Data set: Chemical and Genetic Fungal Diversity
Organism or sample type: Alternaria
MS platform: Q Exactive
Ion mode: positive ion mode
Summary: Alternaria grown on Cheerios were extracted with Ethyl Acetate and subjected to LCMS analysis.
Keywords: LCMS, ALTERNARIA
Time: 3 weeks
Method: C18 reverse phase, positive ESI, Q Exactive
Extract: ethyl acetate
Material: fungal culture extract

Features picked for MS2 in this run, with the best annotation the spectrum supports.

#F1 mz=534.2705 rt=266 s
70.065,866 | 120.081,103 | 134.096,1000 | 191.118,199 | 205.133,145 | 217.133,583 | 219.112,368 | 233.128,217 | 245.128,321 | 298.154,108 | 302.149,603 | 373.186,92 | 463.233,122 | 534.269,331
Likely formula C29H35N5O5 ([M+H]+, ion C29H36N5O5+). Class: Carboxylic acids and derivatives. Estimated probability 1.00.
Fragment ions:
70.065 C4H8N+
120.081 C8H10N+
134.096 C9H12N+
191.118 C11H15N2O+
205.133 C12H17N2O+
217.133 C13H17N2O+
219.112 C12H15N2O2+
233.128 C13H17N2O2+
245.128 C14H17N2O2+
298.154 C17H20N3O2+
302.149 C16H20N3O3+
373.186 C19H25N4O4+
463.233 C26H31N4O4+
534.269 C29H36N5O5+ (precursor)
Possible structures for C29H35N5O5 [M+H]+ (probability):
20% CC1NC(=O)C(Cc2ccccc2)N(C)C(=O)CNC(=O)C(Cc2ccccc2)NC(=O)C2CCCN2C1=O (in silico)
80% none of these

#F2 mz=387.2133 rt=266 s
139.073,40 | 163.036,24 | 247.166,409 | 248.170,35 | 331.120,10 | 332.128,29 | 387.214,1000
Likely formula C21H32O5 ([M+Na]+, ion C21H32NaO5+). Estimated probability 0.97.
Fragment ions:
139.073 C6H12NaO2+
163.036 C7H8NaO3+
247.166 C14H24NaO2+
387.214 C21H32NaO5+ (precursor)
Possible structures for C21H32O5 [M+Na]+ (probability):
21% Talarolutin B, CC1CC(=O)C2=C(O1)OC1(C)CCC3C(C)(C)C(O)CC(O)C3(C)C1C2
11% Tricycloalternarene 6a, CC(CCC(O)C(C)(C)O)C1=CCC2(C)OC3=C(CC12)C(=O)CCC3O
11% Tricycloalternarene E, CC(CO)CCCC(C)C1=CCC2(C)OC3=C(CC12O)C(=O)C(O)CC3
8% Tricycloalternarene 6b, CC(CCC(O)C(C)(C)O)C1=CCC2(C)OC3=C(CC12)C(=O)C(O)CC3
49% none of these

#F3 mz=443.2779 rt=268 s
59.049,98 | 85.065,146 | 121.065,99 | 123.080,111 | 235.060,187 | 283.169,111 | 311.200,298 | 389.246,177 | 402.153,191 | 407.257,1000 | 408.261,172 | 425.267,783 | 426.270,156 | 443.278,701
Composition C27H39O5+; not identified further. Estimated probability 1.00.
Fragment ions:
59.049 C3H7O+
85.065 C5H9O+
121.065 C8H9O+
123.080 C8H11O+
235.060 C12H11O5+
283.169 C19H23O2+
311.200 C21H27O2+
389.246 C27H33O2+
407.257 C27H35O3+
425.267 C27H37O4+
443.278 C27H39O5+ (precursor)

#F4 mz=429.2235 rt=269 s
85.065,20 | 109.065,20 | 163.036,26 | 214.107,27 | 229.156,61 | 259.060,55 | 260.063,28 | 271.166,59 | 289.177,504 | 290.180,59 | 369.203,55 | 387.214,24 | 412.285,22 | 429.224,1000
Likely formula C23H34O6 ([M+Na]+, ion C23H34NaO6+). Estimated probability 0.91.
Fragment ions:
109.065 C7H9O+
163.036 C7H8NaO3+
229.156 C14H22NaO+
271.166 C16H24NaO2+
289.177 C16H26NaO3+
369.203 C21H30NaO4+
387.214 C21H32NaO5+
429.224 C23H34NaO6+ (precursor)

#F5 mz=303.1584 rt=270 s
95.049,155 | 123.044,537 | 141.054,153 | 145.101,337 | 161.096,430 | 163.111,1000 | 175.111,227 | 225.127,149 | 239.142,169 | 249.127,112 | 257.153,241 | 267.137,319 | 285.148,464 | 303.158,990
Composition C18H23O4+; not identified further. Estimated probability 1.00.
Fragment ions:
95.049 C6H7O+
123.044 C7H7O2+
141.054 C7H9O3+
145.101 C11H13+
161.096 C11H13O+
163.111 C11H15O+
175.111 C12H15O+
225.127 C16H17O+
239.142 C17H19O+
249.127 C18H17O+
257.153 C17H21O2+
267.137 C18H19O2+
285.148 C18H21O3+
303.158 C18H23O4+ (precursor)

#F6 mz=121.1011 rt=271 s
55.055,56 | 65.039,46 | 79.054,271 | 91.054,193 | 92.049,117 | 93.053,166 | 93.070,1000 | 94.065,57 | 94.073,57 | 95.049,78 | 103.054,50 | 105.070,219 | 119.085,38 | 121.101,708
Composition C9H13+; not identified further. Estimated probability 1.00.
Fragment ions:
55.055 C4H7+
65.039 C5H5+
79.054 C6H7+
91.054 C7H7+
93.070 C7H9+
105.070 C8H9+

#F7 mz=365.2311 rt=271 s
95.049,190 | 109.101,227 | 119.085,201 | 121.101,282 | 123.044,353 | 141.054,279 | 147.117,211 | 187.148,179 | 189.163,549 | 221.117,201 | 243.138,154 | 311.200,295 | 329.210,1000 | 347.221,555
Composition C21H33O5+; not identified further. Estimated probability 1.00.
Fragment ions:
95.049 C6H7O+
109.101 C8H13+
119.085 C9H11+
123.044 C7H7O2+
141.054 C7H9O3+
147.117 C11H15+
187.148 C14H19+
189.163 C14H21+
221.117 C13H17O3+
311.200 C21H27O2+
329.210 C21H29O3+
347.221 C21H31O4+

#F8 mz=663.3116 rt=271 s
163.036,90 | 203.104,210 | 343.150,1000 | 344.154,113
Composition C36H48NaO10+; not identified further. Estimated probability 0.92.
Fragment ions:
163.036 C7H8NaO3+
203.104 C11H16NaO2+
343.150 C18H24NaO5+

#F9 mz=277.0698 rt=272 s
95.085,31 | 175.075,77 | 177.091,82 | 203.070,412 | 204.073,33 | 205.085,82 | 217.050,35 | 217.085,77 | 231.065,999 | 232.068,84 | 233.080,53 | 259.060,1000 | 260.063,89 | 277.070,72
Likely formula C14H12O6 ([M+H]+, ion C14H13O6+). Estimated probability 0.94.
Fragment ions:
175.075 C11H11O2+
177.091 C11H13O2+
203.070 C12H11O3+
205.085 C12H13O3+
231.065 C13H11O4+
233.080 C13H13O4+
259.060 C14H11O5+
277.070 C14H13O6+ (precursor)

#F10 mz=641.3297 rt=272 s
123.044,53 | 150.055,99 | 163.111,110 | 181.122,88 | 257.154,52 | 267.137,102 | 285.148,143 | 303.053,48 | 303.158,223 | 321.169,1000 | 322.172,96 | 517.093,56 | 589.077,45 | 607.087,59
Composition C36H49O10+; not identified further. Estimated probability 0.93.
Fragment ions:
123.044 C7H7O2+
163.111 C11H15O+
181.122 C11H17O2+
257.154 C17H21O2+
267.137 C18H19O2+
285.148 C18H21O3+
303.158 C18H23O4+
321.169 C18H25O5+

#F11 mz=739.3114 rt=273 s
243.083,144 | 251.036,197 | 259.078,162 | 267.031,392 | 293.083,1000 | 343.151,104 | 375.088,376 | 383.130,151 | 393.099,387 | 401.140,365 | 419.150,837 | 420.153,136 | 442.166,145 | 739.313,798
No annotation.

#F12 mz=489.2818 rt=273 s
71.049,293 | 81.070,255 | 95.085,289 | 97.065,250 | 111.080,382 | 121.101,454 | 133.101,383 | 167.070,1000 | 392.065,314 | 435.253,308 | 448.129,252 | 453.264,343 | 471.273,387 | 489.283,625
Composition C28H41O7+; not identified further. Estimated probability 1.00.
Fragment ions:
71.049 C4H7O+
81.070 C6H9+
95.085 C7H11+
97.065 C6H9O+
111.080 C7H11O+
133.101 C10H13+
167.070 C9H11O3+
435.253 C28H35O4+
453.264 C28H37O5+
471.273 C28H39O6+
489.283 C28H41O7+ (precursor)

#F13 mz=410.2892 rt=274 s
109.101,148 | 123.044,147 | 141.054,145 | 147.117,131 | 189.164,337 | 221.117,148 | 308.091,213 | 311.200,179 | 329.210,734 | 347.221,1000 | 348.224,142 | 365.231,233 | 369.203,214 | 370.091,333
Likely formula C23H36O5 ([M+NH4]+, ion C23H40NO5+). Class: Prenol lipids. Estimated probability 0.94.
Fragment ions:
109.101 C8H13+
123.044 C7H7O2+
141.054 C7H9O3+
147.117 C11H15+
189.164 C14H21+
221.117 C13H17O3+
311.200 C21H27O2+
329.210 C21H29O3+
347.221 C21H31O4+
365.231 C21H33O5+

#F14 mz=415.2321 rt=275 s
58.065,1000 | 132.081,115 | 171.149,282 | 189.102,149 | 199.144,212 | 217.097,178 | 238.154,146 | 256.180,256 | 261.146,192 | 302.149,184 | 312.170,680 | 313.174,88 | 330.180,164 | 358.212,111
Tentative: Tentoxin (C22H30N4O4, [M+H]+), CN1C(=O)C(CC(C)C)NC(=O)C(C)N(C)C(=O)CNC(=O)C1=Cc1ccccc1, or a close isomer. (Carboxylic acids and derivatives).
Fragment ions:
58.065 C3H8N+
132.081 C9H10N+
171.149 C9H19N2O+
189.102 C11H13N2O+
199.144 C10H19N2O2+
217.097 C12H13N2O2+
238.154 C12H20N3O2+
256.180 C16H22N3+
302.149 C16H20N3O3+
312.170 C18H22N3O2+
330.180 C18H24N3O3+
358.212 C20H28N3O3+

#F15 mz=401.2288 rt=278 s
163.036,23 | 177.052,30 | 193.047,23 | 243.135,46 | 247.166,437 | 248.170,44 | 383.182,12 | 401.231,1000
Likely formula C22H34O5 ([M+Na]+, ion C22H34NaO5+). Estimated probability 0.98.
Fragment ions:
163.036 C7H8NaO3+
177.052 C8H10NaO3+
193.047 C8H10NaO4+
243.135 C14H20NaO2+
247.166 C14H24NaO2+
401.231 C22H34NaO5+ (precursor)
Possible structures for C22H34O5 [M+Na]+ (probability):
9% Tricycloalternarene 7b, COC1CCC2=C(CC3C(C(C)CCC(O)C(C)(C)O)=CCC3(C)O2)C1=O
7% Tricycloalternarene 7a, COC1CCC(=O)C2=C1OC1(C)CC=C(C(C)CCC(O)C(C)(C)O)C1C2
84% none of these

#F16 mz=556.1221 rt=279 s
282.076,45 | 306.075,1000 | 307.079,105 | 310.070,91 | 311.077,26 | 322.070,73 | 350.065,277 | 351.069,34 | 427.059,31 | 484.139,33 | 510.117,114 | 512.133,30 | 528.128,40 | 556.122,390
Composition C30H22NO10+; not identified further. Another ion of the same compound would help confirm this. Estimated probability 0.93.
Fragment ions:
282.076 C16H12NO4+
306.075 C18H12NO4+
310.070 C17H12NO5+
322.070 C18H12NO5+
350.065 C19H12NO6+
510.117 C29H20NO8+
556.122 C30H22NO10+ (precursor)

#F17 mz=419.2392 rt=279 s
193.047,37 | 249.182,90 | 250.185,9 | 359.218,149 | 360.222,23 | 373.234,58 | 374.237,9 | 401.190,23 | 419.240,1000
Likely formula C22H36O6 ([M+Na]+, ion C22H36NaO6+). Estimated probability 0.94.
Fragment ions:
193.047 C8H10NaO4+
249.182 C14H26NaO2+
359.218 C20H32NaO4+
373.234 C21H34NaO4+
419.240 C22H36NaO6+ (precursor)

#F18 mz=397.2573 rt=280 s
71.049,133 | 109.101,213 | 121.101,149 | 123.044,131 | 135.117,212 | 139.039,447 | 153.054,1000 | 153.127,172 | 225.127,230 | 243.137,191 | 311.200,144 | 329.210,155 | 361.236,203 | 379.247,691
Composition C22H37O6+; not identified further. Class: Prenol lipids. Estimated probability 0.97.
Fragment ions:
71.049 C4H7O+
109.101 C8H13+
123.044 C7H7O2+
135.117 C10H15+
139.039 C7H7O3+
153.054 C8H9O3+
153.127 C10H17O+
311.200 C21H27O2+
329.210 C21H29O3+
361.236 C22H33O4+
379.247 C22H35O5+

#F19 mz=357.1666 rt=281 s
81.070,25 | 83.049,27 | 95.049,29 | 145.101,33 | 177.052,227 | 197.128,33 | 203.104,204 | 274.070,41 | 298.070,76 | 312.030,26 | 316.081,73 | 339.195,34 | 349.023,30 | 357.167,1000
Likely formula C19H26O5 ([M+Na]+, ion C19H26NaO5+). Estimated probability 0.97.
Fragment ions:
81.070 C6H9+
83.049 C5H7O+
95.049 C6H7O+
145.101 C11H13+
177.052 C8H10NaO3+
203.104 C11H16NaO2+
357.167 C19H26NaO5+ (precursor)

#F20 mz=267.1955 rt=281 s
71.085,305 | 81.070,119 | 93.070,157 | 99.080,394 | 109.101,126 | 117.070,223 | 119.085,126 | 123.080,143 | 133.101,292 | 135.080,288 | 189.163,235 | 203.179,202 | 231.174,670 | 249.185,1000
Likely formula C16H26O3 ([M+H]+, ion C16H27O3+). Estimated probability 0.79.
Fragment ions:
71.085 C5H11+
81.070 C6H9+
93.070 C7H9+
99.080 C6H11O+
109.101 C8H13+
117.070 C9H9+
119.085 C9H11+
123.080 C8H11O+
133.101 C10H13+
135.080 C9H11O+
189.163 C14H21+
203.179 C15H23+
231.174 C16H23O+
249.185 C16H25O2+

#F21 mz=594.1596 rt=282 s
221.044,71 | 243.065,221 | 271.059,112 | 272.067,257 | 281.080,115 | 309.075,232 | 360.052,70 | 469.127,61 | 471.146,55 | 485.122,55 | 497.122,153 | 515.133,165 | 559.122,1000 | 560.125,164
Likely formula C30H24O12 ([M+NH4]+, ion C30H28NO12+). Estimated probability 0.97.
Fragment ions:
221.044 C11H9O5+
243.065 C14H11O4+
271.059 C15H11O5+
272.067 C15H12O5+•
281.080 C17H13O4+
309.075 C18H13O5+
469.127 C28H21O7+
485.122 C28H21O8+
497.122 C29H21O8+
515.133 C29H23O9+
559.122 C30H23O11+
Possible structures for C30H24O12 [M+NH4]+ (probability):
20% COc1cc(O)c2c(c1)C1=C(c3c(O)c(O)cc(C)c3-c3cc(OC)cc(O)c3C(=O)O)C(=O)C(O)=CC1(C)OC2=O
3% COc1cc(O)c2c(c1)C1=CC(=O)C3(O)Oc4c(O)cc(C)c(-c5cc(OC)cc(O)c5C(=O)O)c4C3C1(C)OC2=O (in silico)
77% none of these

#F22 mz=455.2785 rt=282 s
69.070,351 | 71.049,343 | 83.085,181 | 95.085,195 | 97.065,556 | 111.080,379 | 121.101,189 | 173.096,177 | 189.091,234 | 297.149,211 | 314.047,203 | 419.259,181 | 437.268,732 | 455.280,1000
Composition C28H39O5+; not identified further. Estimated probability 0.99.
Fragment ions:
69.070 C5H9+
71.049 C4H7O+
83.085 C6H11+
95.085 C7H11+
97.065 C6H9O+
111.080 C7H11O+
173.096 C12H13O+
189.091 C12H13O2+
297.149 C19H21O3+
437.268 C28H37O4+
455.280 C28H39O5+ (precursor)

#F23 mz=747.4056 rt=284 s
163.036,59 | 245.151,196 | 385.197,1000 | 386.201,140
Composition C42H60NaO10+; not identified further. Class: Naphthopyrans. Estimated probability 0.97.
Fragment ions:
163.036 C7H8NaO3+
245.151 C14H22NaO2+
385.197 C21H30NaO5+

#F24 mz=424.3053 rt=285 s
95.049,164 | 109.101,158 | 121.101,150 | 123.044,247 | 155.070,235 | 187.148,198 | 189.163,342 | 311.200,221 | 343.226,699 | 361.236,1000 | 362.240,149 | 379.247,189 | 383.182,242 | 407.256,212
Likely formula C24H38O5 ([M+NH4]+, ion C24H42NO5+). Class: Prenol lipids. Estimated probability 0.98.
Fragment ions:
95.049 C6H7O+
109.101 C8H13+
123.044 C7H7O2+
155.070 C8H11O3+
187.148 C14H19+
189.163 C14H21+
311.200 C21H27O2+
343.226 C22H31O3+
361.236 C22H33O4+
379.247 C22H35O5+

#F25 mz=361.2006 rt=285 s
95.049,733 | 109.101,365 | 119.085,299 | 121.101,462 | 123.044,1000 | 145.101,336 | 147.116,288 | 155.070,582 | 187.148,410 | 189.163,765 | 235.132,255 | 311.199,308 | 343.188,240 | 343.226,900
Composition C21H29O5+; not identified further. Estimated probability 1.00.
Fragment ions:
95.049 C6H7O+
109.101 C8H13+
119.085 C9H11+
123.044 C7H7O2+
145.101 C11H13+
147.116 C11H15+
155.070 C8H11O3+
187.148 C14H19+
189.163 C14H21+
235.132 C14H19O3+

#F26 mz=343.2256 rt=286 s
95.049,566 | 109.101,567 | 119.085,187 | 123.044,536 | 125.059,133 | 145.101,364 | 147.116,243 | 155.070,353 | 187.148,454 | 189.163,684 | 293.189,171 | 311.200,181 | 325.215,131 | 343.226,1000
Composition C22H31O3+; not identified further. Possibly formed in the source. Estimated probability 1.00.
Fragment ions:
95.049 C6H7O+
109.101 C8H13+
119.085 C9H11+
123.044 C7H7O2+
125.059 C7H9O2+
145.101 C11H13+
147.116 C11H15+
155.070 C8H11O3+
187.148 C14H19+
189.163 C14H21+
293.189 C21H25O+
311.200 C21H27O2+
325.215 C22H29O2+
343.226 C22H31O3+ (precursor)

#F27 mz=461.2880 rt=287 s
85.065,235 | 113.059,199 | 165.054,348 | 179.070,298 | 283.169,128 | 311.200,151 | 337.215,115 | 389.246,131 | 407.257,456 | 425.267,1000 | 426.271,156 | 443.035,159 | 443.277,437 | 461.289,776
Composition C27H41O6+; not identified further. Estimated probability 1.00.
Fragment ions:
85.065 C5H9O+
113.059 C6H9O2+
165.054 C9H9O3+
179.070 C10H11O3+
283.169 C19H23O2+
311.200 C21H27O2+
389.246 C27H33O2+
407.257 C27H35O3+
425.267 C27H37O4+
443.277 C27H39O5+
461.289 C27H41O6+ (precursor)

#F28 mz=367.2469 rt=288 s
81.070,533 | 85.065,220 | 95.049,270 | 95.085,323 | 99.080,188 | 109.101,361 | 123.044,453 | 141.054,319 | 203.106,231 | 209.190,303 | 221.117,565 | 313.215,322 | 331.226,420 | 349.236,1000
Composition C21H35O5+; not identified further. Class: Prenol lipids. Estimated probability 1.00.
Fragment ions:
81.070 C6H9+
85.065 C5H9O+
95.049 C6H7O+
95.085 C7H11+
99.080 C6H11O+
109.101 C8H13+
123.044 C7H7O2+
141.054 C7H9O3+
209.190 C14H25O+
221.117 C13H17O3+
313.215 C21H29O2+
331.226 C21H31O3+
349.236 C21H33O4+

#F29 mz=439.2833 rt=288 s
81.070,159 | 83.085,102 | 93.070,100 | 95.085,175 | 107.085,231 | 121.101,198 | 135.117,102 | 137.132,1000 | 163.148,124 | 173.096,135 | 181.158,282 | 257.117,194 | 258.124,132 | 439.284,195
Composition C28H39O4+; not identified further. Estimated probability 0.97.
Fragment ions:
81.070 C6H9+
83.085 C6H11+
93.070 C7H9+
95.085 C7H11+
107.085 C8H11+
135.117 C10H15+
137.132 C10H17+
163.148 C12H19+
173.096 C12H13O+
181.158 C12H21O+
257.117 C16H17O3+
258.124 C16H18O3+•
439.284 C28H39O4+ (precursor)

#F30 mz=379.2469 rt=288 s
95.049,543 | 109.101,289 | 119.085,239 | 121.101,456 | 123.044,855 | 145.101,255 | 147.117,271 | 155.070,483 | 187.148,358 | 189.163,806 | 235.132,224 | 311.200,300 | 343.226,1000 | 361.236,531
Composition C22H35O5+; not identified further. Class: Prenol lipids. Estimated probability 1.00.
Fragment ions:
95.049 C6H7O+
109.101 C8H13+
119.085 C9H11+
123.044 C7H7O2+
145.101 C11H13+
147.117 C11H15+
155.070 C8H11O3+
187.148 C14H19+
189.163 C14H21+
235.132 C14H19O3+
311.200 C21H27O2+
343.226 C22H31O3+
361.236 C22H33O4+

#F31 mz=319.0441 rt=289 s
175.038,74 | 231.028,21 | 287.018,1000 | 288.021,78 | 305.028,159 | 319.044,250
Composition C15H11O8+; not identified further. Estimated probability 1.00.
Fragment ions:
175.038 C10H7O3+
305.028 C14H9O8+
319.044 C15H11O8+ (precursor)

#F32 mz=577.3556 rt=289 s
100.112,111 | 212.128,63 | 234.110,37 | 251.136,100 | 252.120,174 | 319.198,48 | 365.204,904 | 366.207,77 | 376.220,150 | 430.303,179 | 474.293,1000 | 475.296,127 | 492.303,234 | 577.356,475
Likely formula C28H50N4O7 ([M+Na]+, ion C28H50N4NaO7+). Estimated probability 0.94.
Fragment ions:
100.112 C6H14N+
212.128 C11H18NO3+
251.136 C11H20N2NaO3+
252.120 C11H19NNaO4+
319.198 C16H28N2NaO3+
376.220 C18H31N3NaO4+
430.303 C23H41N3NaO3+
474.293 C24H41N3NaO5+
492.303 C24H43N3NaO6+
577.356 C28H50N4NaO7+ (precursor)

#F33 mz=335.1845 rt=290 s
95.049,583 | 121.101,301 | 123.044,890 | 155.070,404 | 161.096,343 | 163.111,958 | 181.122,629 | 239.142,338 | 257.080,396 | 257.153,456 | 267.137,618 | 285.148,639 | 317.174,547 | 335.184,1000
Composition C19H27O5+; not identified further. Estimated probability 1.00.
Fragment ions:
95.049 C6H7O+
123.044 C7H7O2+
155.070 C8H11O3+
161.096 C11H13O+
163.111 C11H15O+
181.122 C11H17O2+
239.142 C17H19O+
257.153 C17H21O2+
267.137 C18H19O2+
285.148 C18H21O3+
317.174 C19H25O4+
335.184 C19H27O5+ (precursor)
